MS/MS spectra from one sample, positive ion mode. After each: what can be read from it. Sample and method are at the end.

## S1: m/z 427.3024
# abundant, 33-100%
99.0898 [C5H11N2+] 409.2916 [C20H37N6O3+ (H2O lost)] 427.3022 [C20H39N6O4+ precursor]
# less abundant, 8-33%
100.0738 [C5H10NO+] 128.1056 [C7H14NO+] 141.1119 [C6H13N4+] 142.0956 [C6H12N3O+] 156.1017 [C8H14NO2+] 195.1493 [C11H19N2O+] 212.1755 237.1703 [C12H21N4O+ (C8H18N2O3 lost)] 367.2697 [C19H35N4O3+ (CH4N2O lost)] 410.2939
# low abundance, 0-8%
98.0815 100.0928 120.0795 [C8H10N+] 124.0857 [C6H10N3+] 129.1029 167.1540 [C10H19N2+] 255.1808 269.1860 368.2730
Call: Ion formula C20H39N6O4+; adduct and structure open. Class: Carboxylic acids and derivatives. Eluted at 4.7 min.

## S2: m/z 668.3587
# abundant, 33-100%
212.1025 229.1542 440.2499
# less abundant, 8-33%
184.1081 201.1227 [C9H17N2O3+] 230.1578 441.2532
# low abundance, 0-8%
167.0813 [C8H11N2O2+] 195.0763 [C9H11N2O3+] 213.1055 229.1182 244.1292 309.1459 326.1719 343.1963 423.2238 [C20H31N4O6+] 668.3647
Call: Likely formula C30H49N7O10 ([M+H]+, ion C30H50N7O10+). Class: Peptidomimetics. Eluted at 4.8 min.

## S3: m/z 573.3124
# abundant, 33-100%
573.3131 [C27H41N8O6+ precursor]
# less abundant, 8-33%
110.0701 [C5H8N3+] 169.1077 [C7H13N4O+] 197.1025 [C8H13N4O2+] 556.2895
# low abundance, 0-8%
112.0845 [C5H10N3+] 116.0692 [C5H10NO2+] 120.0788 [C8H10N+] 127.0859 [C6H11N2O+] 129.1010 [C6H13N2O+] 136.0734 [C8H10NO+] 154.0960 [C7H12N3O+] 155.0804 [C7H11N2O2+] 157.1075 [C6H13N4O+] 183.1472 [C10H19N2O+] 217.1276 [C8H17N4O3+] 244.1286 245.1290 314.1703 413.2288 476.2592 [C22H34N7O5+ (C5H7NO lost)] 557.2877
Call: Likely formula C27H40N8O6 ([M+H]+, ion C27H41N8O6+). Class: Polypeptides. Eluted at 4.0 min.

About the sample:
Organism: Xenorhabdus
Mass spectrometer: impact
Preparation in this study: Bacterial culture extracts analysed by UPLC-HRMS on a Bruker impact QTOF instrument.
Study: Xenorhabdus Photorhabdus GoetheUni
Accession: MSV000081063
